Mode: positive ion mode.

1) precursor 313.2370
> 55.055 <39> = C4H7+
> 57.070 <41> = C4H9+
> 67.055 <58> = C5H7+
> 69.070 <92> = C5H9+
> 71.086 <35> = C5H11+
> 81.070 <95> = C6H9+
> 83.086 <88> = C6H11+
> 93.070 <38> = C7H9+
> 95.086 <100> = C7H11+
> 97.101 <82> = C7H13+
> 99.081 <25> = C6H11O+
> 107.086 <42> = C8H11+
> 109.101 <76> = C8H13+
> 111.117 <25> = C8H15+
> 119.086 <30> = C9H11+
> 121.101 <53> = C9H13+
> 123.117 <29> = C9H15+
> 127.112 <29>
> 133.102 <32> = C10H13+
> 135.117 <44> = C10H15+
> 147.117 <33> = C11H15+
> 149.133 <33> = C11H17+
> 245.227 <28>
> 263.237 <25>
> 267.232 <31>
> 277.217 <39> = C18H29O2+ (loss of 2 H2O)
> 294.214 <47>
> 295.227 <36> = C18H31O3+ (loss of H2O)
Annotation: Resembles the [M+H-H2O]+ spectrum of FA 18:2;O (m/z 279.2319); the precursor differs by +H2O2. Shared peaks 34, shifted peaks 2. That gives C18H33O4+. Suggests two hydroxyls across a double bond. Treat the relationship as a lead only. Elutes at 4.1 min.

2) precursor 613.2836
> 81.070 <3> = C6H9+
> 93.070 <2>
> 123.117 <3> = C9H15+
> 133.086 <2> = C6H13O3+
> 195.063 <9> = C8H12NaO4+
> 209.079 <40> = C9H14NaO4+
> 213.074 <9> = C8H14NaO5+
> 223.094 <45> = C10H16NaO4+
> 227.089 <23> = C9H16NaO5+
> 237.110 <7> = C11H18NaO4+
> 291.194 <3>
> 295.116 <20> = C13H20NaO6+
> 305.831 <2>
> 309.130 <55> = C14H22NaO6+
> 313.125 <19> = C13H22NaO7+
> 323.146 <35> = C15H24NaO6+
> 327.141 <15> = C14H24NaO7+
> 337.162 <7> = C16H26NaO6+
> 395.168 <7> = C18H28NaO8+
> 399.162 <2> = C17H28NaO9+
> 409.183 <25> = C19H30NaO8+
> 413.178 <21> = C18H30NaO9+
> 423.198 <8> = C20H32NaO8+
> 470.682 <2>
> 495.223 <4>
> 499.217 <2>
> 509.236 <9> = C24H38NaO10+
> 613.284 <100> = C28H46NaO13+ (precursor)
Annotation: C28H46NaO13+; most likely C28H46O13 as [M+Na]+. No structure assigned. Estimated probability 0.93. Elutes at 4.2 min.

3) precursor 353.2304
> 57.070 <1> = C4H9+
> 67.055 <1> = C5H7+
> 79.054 <1> = C6H7+
> 81.070 <3> = C6H9+
> 83.085 <1> = C6H11+
> 85.065 <1> = C5H9O+
> 89.060 <1>
> 93.070 <1> = C7H9+
> 95.049 <1> = C6H7O+
> 95.085 <3> = C7H11+
> 97.101 <1> = C7H13+
> 99.081 <1> = C6H11O+
> 107.085 <2> = C8H11+
> 109.101 <2> = C8H13+
> 111.080 <1> = C7H11O+
> 119.085 <1> = C9H11+
> 121.101 <1> = C9H13+
> 123.117 <1> = C9H15+
> 125.096 <1> = C8H13O+
> 135.117 <1> = C10H15+
> 140.143 <1>
> 230.139 <1>
> 292.225 <1>
> 293.209 <1> = C16H30NaO3+ (loss of C2H4O2)
> 307.224 <1> = C17H32NaO3+ (loss of CH2O2)
> 310.238 <1>
> 313.176 <1>
> 353.229 <100> = C18H34NaO5+ (precursor)
Annotation: C18H34NaO5+; most likely C18H34O5 as [M+Na]+. No structure assigned. Another ion of the same compound would help confirm this. Estimated probability 0.92. Elutes at 4.2 min.

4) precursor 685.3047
> 81.070 <5> = C6H9+
> 83.981 <5>
> 195.063 <43> = C8H12NaO4+
> 209.078 <62> = C9H14NaO4+
> 213.074 <20> = C8H14NaO5+
> 223.094 <27> = C10H16NaO4+
> 227.090 <20> = C9H16NaO5+
> 281.099 <43> = C12H18NaO6+
> 295.115 <57> = C13H20NaO6+
> 296.256 <4>
> 299.111 <23> = C12H20NaO7+
> 309.132 <40>
> 309.161 <4>
> 313.125 <18> = C13H22NaO7+
> 323.147 <22> = C15H24NaO6+
> 367.140 <6> = C18H23O8+
> 376.890 <5>
> 381.154 <22>
> 385.147 <6> = C16H26NaO9+
> 395.168 <43> = C18H28NaO8+
> 399.164 <9>
> 400.806 <5>
> 409.184 <20>
> 413.179 <9>
> 481.207 <10>
> 495.224 <6> = C25H35O10+
> 523.952 <5>
> 685.303 <100> = C31H50NaO15+ (precursor)
Annotation: C31H50NaO15+; most likely C31H50O15 as [M+Na]+. No structure assigned. Estimated probability 0.95. Elutes at 4.2 min.

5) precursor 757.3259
> 69.034 <3>
> 127.037 <5> = C4H8NaO3+
> 195.063 <100> = C8H12NaO4+
> 209.079 <68> = C9H14NaO4+
> 213.073 <30> = C8H14NaO5+
> 223.095 <24> = C10H16NaO4+
> 227.090 <5> = C9H16NaO5+
> 281.099 <88> = C12H18NaO6+
> 282.102 <4>
> 295.115 <79> = C13H20NaO6+
> 296.118 <3>
> 299.110 <28> = C12H20NaO7+
> 309.131 <42> = C14H22NaO6+
> 313.126 <6> = C13H22NaO7+
> 367.138 <28>
> 381.153 <39>
> 385.149 <26>
> 395.168 <31> = C18H28NaO8+
> 399.163 <9>
> 453.174 <3>
> 467.189 <15>
> 471.186 <12>
> 481.205 <29>
> 485.201 <5>
> 567.243 <11>
> 571.232 <4>
> 757.329 <50> = C34H54NaO17+ (precursor)
Annotation: C34H54NaO17+; most likely C34H54O17 as [M+Na]+. No structure assigned. Likely class: Carboxylic acids and derivatives. Estimated probability 0.93. Elutes at 4.2 min.

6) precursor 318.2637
> 57.070 <5> = C4H9+
> 67.055 <13> = C5H7+
> 69.070 <10> = C5H9+
> 71.086 <8> = C5H11+
> 81.070 <22> = C6H9+
> 83.086 <5> = C6H11+
> 85.065 <10> = C5H9O+
> 93.070 <9> = C7H9+
> 95.086 <23> = C7H11+
> 97.101 <5> = C7H13+
> 99.080 <7> = C6H11O+
> 107.086 <9> = C8H11+
> 109.101 <16> = C8H13+
> 113.096 <6> = C7H13O+
> 119.086 <5> = C9H11+
> 121.101 <12> = C9H13+
> 123.117 <10> = C9H15+
> 133.101 <4> = C10H13+
> 135.117 <11> = C10H15+
> 149.133 <6> = C11H17+
> 155.144 <4> = C10H19O+
> 159.117 <5> = C12H15+
> 215.180 <5> = C16H23+
> 223.206 <5> = C15H27O+ (loss of C2H9NO3)
> 233.191 <5> = C16H25O+ (loss of CH11NO3)
> 251.201 <26> = C16H27O2+ (loss of CH9NO2)
> 283.227 <100> = C17H31O3+ (loss of H2O + NH3)
> 284.230 <7>
Annotation: C17H36NO4+; most likely C17H32O4 as [M+NH4]+. No structure assigned. Estimated probability 0.98. Elutes at 4.3 min.

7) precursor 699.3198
> 81.070 <7> = C6H9+
> 83.049 <8> = C5H7O+
> 91.885 <7>
> 93.070 <8> = C7H9+
> 107.085 <11> = C8H11+
> 117.068 <6>
> 195.063 <43> = C8H12NaO4+
> 209.079 <100> = C9H14NaO4+
> 213.072 <24> = C8H14NaO5+
> 223.095 <83> = C10H16NaO4+
> 227.090 <42> = C9H16NaO5+
> 237.111 <8> = C13H17O4+
> 279.122 <7> = C15H19O5+
> 281.097 <8> = C21H13O+
> 295.115 <83> = C13H20NaO6+
> 309.132 <88> = C14H22NaO6+
> 313.126 <33> = C13H22NaO7+
> 313.173 <8>
> 323.146 <46> = C15H24NaO6+
> 327.141 <8> = C14H24NaO7+
> 395.167 <53> = C18H28NaO8+
> 399.164 <10>
> 409.184 <42>
> 413.178 <14> = C18H30NaO9+
> 495.223 <29>
> 499.216 <14>
> 672.432 <9>
> 699.319 <95> = C32H52NaO15+ (precursor)
Annotation: C32H52NaO15+; most likely C32H52O15 as [M+Na]+. No structure assigned. Likely class: Carboxylic acids and derivatives. Estimated probability 0.92. Elutes at 4.4 min.

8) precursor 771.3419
> 69.034 <7> = C4H5O+
> 93.070 <9> = C7H9+
> 195.063 <100> = C8H12NaO4+
> 209.078 <73> = C9H14NaO4+
> 213.074 <28> = C8H14NaO5+
> 223.095 <36> = C10H16NaO4+
> 227.090 <8> = C9H16NaO5+
> 237.109 <9> = C11H18NaO4+
> 281.099 <87> = C12H18NaO6+
> 293.716 <8>
> 295.116 <98> = C13H20NaO6+
> 299.110 <32> = C12H20NaO7+
> 309.130 <64> = C14H22NaO6+
> 313.125 <9> = C13H22NaO7+
> 323.148 <14>
> 367.137 <12> = C16H24NaO8+
> 381.152 <38> = C17H26NaO8+
> 385.149 <14>
> 395.169 <42>
> 399.164 <8>
> 409.182 <13>
> 413.177 <8>
> 481.209 <8> = C24H33O10+
> 495.221 <11>
> 585.251 <8> = C26H42NaO13+
> 597.884 <7>
> 735.852 <8>
> 771.337 <49> = C35H56NaO17+ (precursor)
Annotation: C35H56NaO17+; most likely C35H56O17 as [M+Na]+. No structure assigned. Estimated probability 0.96. Elutes at 4.4 min.

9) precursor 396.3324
> 57.070 <21> = C4H9+
> 69.070 <14> = C5H9+
> 71.086 <33> = C5H11+
> 73.065 <4> = C4H9O+
> 81.070 <15> = C6H9+
> 83.086 <8> = C6H11+
> 85.101 <29> = C6H13+
> 89.060 <100> = C4H9O2+
> 93.070 <16> = C7H9+
> 95.086 <18> = C7H11+
> 107.086 <13> = C8H11+
> 109.101 <16> = C8H13+
> 121.102 <6> = C9H13+
> 123.081 <4> = C8H11O+
> 125.096 <4> = C8H13O+
> 131.086 <7> = C10H11+
> 133.066 <6> = C9H9O+
> 133.086 <60> = C6H13O3+
> 135.117 <8> = C10H15+
> 147.081 <4>
> 151.111 <4>
> 159.117 <4>
> 177.113 <7> = C8H17O4+
> 203.143 <4>
> 239.149 <27> = C10H23O6+
> 285.762 <4>
> 379.306 <36> = C20H43O6+ (loss of NH3)
> 380.165 <5>
Annotation: C20H46NO6+; most likely C20H42O6 as [M+NH4]+. No structure assigned. Likely class: Organooxygen compounds. Estimated probability 0.94. Elutes at 4.4 min.
Possible structures for C20H42O6 [M+NH4]+ (probability): 2-[2-[2-[2-(2-decoxyethoxy)ethoxy]ethoxy]ethoxy]ethanol, CCCCCCCCCCOCCOCCOCCOCCOCCO 0.52; CCCCC(C)CCCCOCCOCCOCCOCCOCCO 0.06; CCCCCCC(C)CCOCCOCCOCCOCCOCCO 0.05; CC(C)CCCCCCCOCCOCCOCCOCCOCCO 0.04; CCCCCC(C)CCCOCCOCCOCCOCCOCCO 0.04; something else 0.29

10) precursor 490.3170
> 69.034 <22>
> 69.070 <11>
> 81.070 <10>
> 83.049 <23>
> 83.086 <10>
> 95.086 <18>
> 107.086 <7>
> 109.101 <14> = C8H13+
> 123.117 <21> = C9H15+
> 137.133 <11>
> 202.086 <15> = C12H12NO2+
> 216.066 <13> = C12H10NO3+
> 220.097 <9> = C12H14NO3+
> 228.102 <16> = C14H14NO2+
> 230.081 <54> = C13H12NO3+
> 246.113 <11> = C14H16NO3+
> 248.092 <24> = C13H14NO4+
> 256.097 <100> = C15H14NO3+
> 257.100 <8>
> 274.108 <50> = C15H16NO4+
> 292.118 <45> = C15H18NO5+
> 296.129 <8>
> 298.143 <14>
> 436.285 <19> = C28H38NO3+ (loss of 3 H2O)
> 454.296 <60> = C28H40NO4+ (loss of 2 H2O)
> 472.306 <50> = C28H42NO5+ (loss of H2O)
> 473.309 <8>
> 490.319 <21> = C28H44NO6+ (precursor)
Annotation: Level 3: C28H43NO6 | [M+H]+ | CCC(C)CC(C)C=C(C)C1OC(c2c(O)c(C3(O)CCC(=O)CC3O)cn(C)c2=O)CCC1C or isomer. Compound class: Prenol lipids. Elutes at 4.4 min.

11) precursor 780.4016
> 55.055 <5> = C4H7+
> 69.034 <100> = C4H5O+
> 83.049 <63> = C5H7O+
> 87.044 <7> = C4H7O2+
> 101.060 <16> = C5H9O2+
> 115.075 <4>
> 155.070 <33> = C8H11O3+
> 169.086 <26> = C9H13O3+
> 173.081 <4>
> 187.097 <4> = C9H15O4+
> 255.123 <4> = C13H19O5+
> 259.117 <4>
> 273.134 <4>
Annotation: C36H62NO17+; most likely C36H58O17 as [M+NH4]+. No structure assigned. Likely class: Carboxylic acids and derivatives. Estimated probability 0.94. Elutes at 4.5 min.

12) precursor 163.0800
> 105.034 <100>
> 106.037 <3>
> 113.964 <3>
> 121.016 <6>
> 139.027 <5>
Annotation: Unassigned. Elutes at 4.5 min.

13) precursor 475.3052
> 57.070 <24> = C4H9+
> 69.070 <100> = C5H9+
> 81.070 <29> = C6H9+
> 83.086 <42> = C6H11+
> 93.070 <6> = C7H9+
> 95.086 <19> = C7H11+
> 109.065 <17> = C7H9O+
> 109.101 <16> = C8H13+
> 119.086 <16> = C9H11+
> 121.101 <14> = C9H13+
> 125.097 <6> = C8H13O+
> 125.133 <37> = C9H17+
> 127.076 <20> = C7H11O2+
> 133.102 <7> = C10H13+
> 135.117 <13> = C10H15+
> 145.102 <7> = C11H13+
> 147.117 <7> = C11H15+
> 161.096 <16> = C11H13O+
> 179.107 <91> = C11H15O2+
> 189.091 <13> = C12H13O2+
> 207.102 <18> = C12H15O3+
> 215.144 <27> = C15H19O+
> 233.154 <17> = C15H21O2+
> 285.223 <6>
> 303.232 <75> = C20H31O2+
> 313.216 <15> = C21H29O2+
> 447.346 <6>
> 475.302 <16> = C28H43O6+ (precursor)
Annotation: Composition C28H43O6+; not identified further. Estimated probability 0.94. Elutes at 4.6 min.

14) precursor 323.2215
> 55.055 <11> = C4H7+
> 57.071 <21> = C4H9+
> 67.055 <25> = C5H7+
> 69.070 <26> = C5H9+
> 71.086 <26> = C5H11+
> 79.055 <17> = C6H7+
> 81.070 <42> = C6H9+
> 83.086 <22> = C6H11+
> 89.060 <16>
> 93.070 <18> = C7H9+
> 95.086 <39> = C7H11+
> 97.101 <31> = C7H13+
> 99.081 <21> = C6H11O+
> 105.070 <11> = C8H9+
> 107.086 <24> = C8H11+
> 109.102 <24> = C8H13+
> 119.086 <18> = C9H11+
> 121.102 <18> = C9H13+
> 123.117 <10> = C9H15+
> 133.101 <17> = C10H13+
> 151.097 <11>
> 193.123 <19> = C12H17O2+
> 245.191 <28>
> 273.186 <28>
> 291.195 <100>
> 305.212 <20> = C19H29O3+ (loss of H2O)
> 305.246 <12>
> 323.219 <48> = C19H31O4+ (precursor)
Annotation: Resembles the [M+H]+ spectrum of FA 18:3;O (m/z 295.2268); the precursor differs by +CO. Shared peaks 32, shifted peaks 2. Formula C19H30O4, [M+H]+. The link is tentative. Elutes at 4.6 min.

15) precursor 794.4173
> 55.055 <8> = C4H7+
> 59.050 <3>
> 69.034 <81> = C4H5O+
> 83.049 <100> = C5H7O+
> 87.044 <8> = C4H7O2+
> 101.060 <28> = C5H9O2+
> 115.076 <9> = C6H11O2+
> 155.070 <20> = C8H11O3+
> 169.086 <33> = C9H13O3+
> 173.082 <4>
> 183.102 <8> = C10H15O3+
> 187.097 <6> = C9H15O4+
> 255.122 <5> = C13H19O5+
Annotation: C37H64NO17+; most likely C37H60O17 as [M+NH4]+. No structure assigned. Likely class: Carboxylic acids and derivatives. Estimated probability 0.96. Elutes at 4.7 min.

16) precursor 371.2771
> 57.070 <13> = C4H9+
> 67.055 <12> = C5H7+
> 69.070 <11> = C5H9+
> 71.086 <17> = C5H11+
> 81.070 <24> = C6H9+
> 83.086 <11> = C6H11+
> 89.060 <18>
> 93.070 <10> = C7H9+
> 95.086 <30> = C7H11+
> 97.065 <5> = C6H9O+
> 97.101 <5> = C7H13+
> 107.086 <5> = C8H11+
> 109.101 <16> = C8H13+
> 119.086 <23> = C9H11+
> 121.065 <5> = C8H9O+
> 121.101 <17> = C9H13+
> 123.117 <5> = C9H15+
> 131.086 <5> = C10H11+
> 133.086 <10>
> 133.102 <12> = C10H13+
> 135.117 <14> = C10H15+
> 147.117 <5> = C11H15+
> 149.133 <5> = C11H17+
> 165.091 <5>
> 171.117 <4>
> 273.185 <14>
> 291.195 <5>
> 371.277 <100> = C19H40NaO5+ (precursor)
Annotation: C19H40NaO5+; most likely C19H40O5 as [M+Na]+. No structure assigned. Likely class: Organooxygen compounds. Another ion of the same compound would help confirm this. Estimated probability 0.90. Elutes at 4.7 min.

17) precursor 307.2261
> 55.055 <3> = C4H7+
> 57.070 <8> = C4H9+
> 67.055 <11> = C5H7+
> 69.070 <7> = C5H9+
> 71.086 <4> = C5H11+
> 79.055 <3> = C6H7+
> 81.070 <18> = C6H9+
> 85.065 <11> = C5H9O+
> 91.055 <4> = C7H7+
> 93.070 <4> = C7H9+
> 95.049 <9> = C6H7O+
> 95.086 <20> = C7H11+
> 107.086 <10> = C8H11+
> 109.102 <10> = C8H13+
> 119.086 <3> = C9H11+
> 121.102 <8> = C9H13+
> 123.117 <3> = C9H15+
> 131.086 <3> = C10H11+
> 133.102 <4> = C10H13+
> 135.117 <9> = C10H15+
> 149.133 <3> = C11H17+
> 151.112 <13> = C10H15O+
> 159.117 <4> = C12H15+
> 173.133 <3> = C13H17+
> 177.128 <3> = C12H17O+
> 247.209 <6>
> 275.202 <12> = C18H27O2+ (loss of CH4O)
> 307.228 <100> = C19H31O3+ (precursor)
Annotation: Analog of FA 18:3 methyl ester; mass difference +13.9793, +O -H2. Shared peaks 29, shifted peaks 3. Likely C19H30O3, observed as [M+H]+. Likely change: CH2 oxidized to a carbonyl. The link is tentative. Elutes at 4.8 min.

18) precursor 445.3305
> 55.055 <13> = C4H7+
> 57.070 <15> = C4H9+
> 69.070 <100> = C5H9+
> 81.070 <33> = C6H9+
> 83.086 <55> = C6H11+
> 93.070 <14> = C7H9+
> 95.086 <34> = C7H11+
> 97.101 <9> = C7H13+
> 107.085 <63> = C8H11+
> 109.101 <15> = C8H13+
> 111.080 <34> = C7H11O+
> 119.085 <8> = C9H11+
> 121.101 <31> = C9H13+
> 123.117 <13> = C9H15+
> 129.091 <8> = C7H13O2+
> 135.117 <15> = C10H15+
> 145.102 <12> = C11H13+
> 147.117 <14> = C11H15+
> 149.132 <11> = C11H17+
> 159.116 <8> = C12H15+
> 161.132 <12> = C12H17+
> 173.133 <12> = C13H17+
> 191.107 <8> = C12H15O2+
> 286.089 <8>
> 303.231 <78> = C20H31O2+
> 317.247 <29> = C21H33O2+
> 404.181 <9>
> 427.321 <31> = C28H43O3+ (loss of H2O)
Annotation: Tentative composition C28H45O4+. Another ion of the same compound would help confirm this. Estimated probability 0.87. Elutes at 5.0 min.

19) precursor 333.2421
> 57.070 <27> = C4H9+
> 69.070 <100> = C5H9+
> 71.086 <15> = C5H11+
> 81.070 <16> = C6H9+
> 83.086 <34> = C6H11+
> 89.060 <10>
> 91.054 <25> = C7H7+
> 93.070 <32> = C7H9+
> 95.086 <28> = C7H11+
> 97.101 <8> = C7H13+
> 107.086 <27> = C8H11+
> 109.101 <21> = C8H13+
> 121.101 <22> = C9H13+
> 123.117 <12> = C9H15+
> 125.132 <18>
> 131.086 <10> = C10H11+
> 135.117 <14> = C10H15+
> 145.101 <12> = C11H13+
> 147.117 <12> = C11H15+
> 149.133 <89> = C11H17+
> 163.148 <15> = C12H19+
> 173.096 <12>
> 191.107 <29> = C12H15O2+
> 199.149 <9>
> 219.211 <16>
> 240.269 <11>
> 245.154 <16> = C16H21O2+ (loss of C5H12O)
> 315.232 <52> = C21H31O2+ (loss of H2O)
Annotation: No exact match. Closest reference: FA 20:3 ([M+H-H2O]+ 289.2526), shifted by +43.9898 (+CO2). (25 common, 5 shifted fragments) That gives C21H33O3+. Treat the relationship as a lead only. Elutes at 5.1 min.

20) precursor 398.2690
> 57.070 <50> = C4H9+
> 69.070 <30> = C5H9+
> 81.070 <43> = C6H9+
> 83.086 <24> = C6H11+
> 85.065 <11> = C5H9O+
> 85.101 <12> = C6H13+
> 95.085 <46> = C7H11+
> 97.101 <12> = C7H13+
> 107.086 <13> = C8H11+
> 109.101 <32> = C8H13+
> 121.102 <25> = C9H13+
> 123.117 <15> = C9H15+
> 133.102 <10> = C10H13+
> 145.102 <10> = C11H13+
> 183.117 <16> = C14H15+
> 199.073 <10>
> 225.164 <100> = C17H21+
> 227.180 <77> = C17H23+
> 237.164 <13> = C18H21+
> 253.195 <10> = C19H25+
> 263.180 <35> = C20H23+
> 267.174 <32> = C19H23O+
> 319.242 <10> = C24H31+ (loss of CH5NO3)
> 331.227 <13> = C21H31O3+ (loss of C4H5N)
> 335.295 <14>
> 352.322 <11>
> 380.258 <35> = C25H34NO2+ (loss of H2O)
> 398.269 <37> = C25H36NO3+ (precursor)
Annotation: Tentative composition C25H36NO3+. Estimated probability 0.87. Elutes at 5.2 min.

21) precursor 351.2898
> 55.055 <6> = C4H7+
> 57.070 <8>
> 67.055 <20> = C5H7+
> 69.070 <10> = C5H9+
> 71.086 <20> = C5H11+
> 79.054 <12> = C6H7+
> 81.070 <33> = C6H9+
> 83.086 <12> = C6H11+
> 93.070 <29> = C7H9+
> 95.086 <32> = C7H11+
> 99.081 <13> = C6H11O+
> 105.070 <6> = C8H9+
> 107.086 <17> = C8H11+
> 109.101 <15> = C8H13+
> 121.101 <26> = C9H13+
> 123.117 <9> = C9H15+
> 133.101 <5> = C10H13+
> 135.117 <20> = C10H15+
> 149.133 <10> = C11H17+
> 163.148 <6> = C12H19+
> 185.010 <6>
> 189.005 <10>
> 203.021 <7>
> 235.206 <100> = C16H27O+
> 236.209 <7>
> 310.154 <6>
> 311.151 <9>
> 333.279 <37> = C22H37O2+ (loss of H2O)
Annotation: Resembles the [M+H]+ spectrum of FA 18:3;O (m/z 295.2268); the precursor differs by +C4H8. (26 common, 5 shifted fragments) So [M+H]+ of C22H38O3. Reads as C4H8 more (longer chain). The scaffold is a hypothesis. Elutes at 5.3 min.

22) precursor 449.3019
> 69.070 <1> = C5H9+
> 80.948 <1>
> 81.070 <1> = C6H9+
> 86.057 <1>
> 93.070 <1> = C7H9+
> 95.085 <3> = C7H11+
> 107.086 <1> = C8H11+
> 109.101 <3> = C8H13+
> 121.101 <1> = C9H13+
> 127.111 <1> = C8H15O+
> 135.117 <1> = C10H15+
> 362.260 <1>
> 449.303 <100> = C28H42NaO3+ (precursor)
Annotation: Composition C28H42NaO3+; not identified further. Another ion of the same compound would help confirm this. Estimated probability 0.97. Elutes at 5.4 min.

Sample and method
Source given for the study: environmental samples
Mass spectrometer: Q Exactive
Preparation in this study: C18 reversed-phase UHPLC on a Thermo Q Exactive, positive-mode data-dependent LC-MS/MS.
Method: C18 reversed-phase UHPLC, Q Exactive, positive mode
Title: EMP 500 Metabolomics
Keywords: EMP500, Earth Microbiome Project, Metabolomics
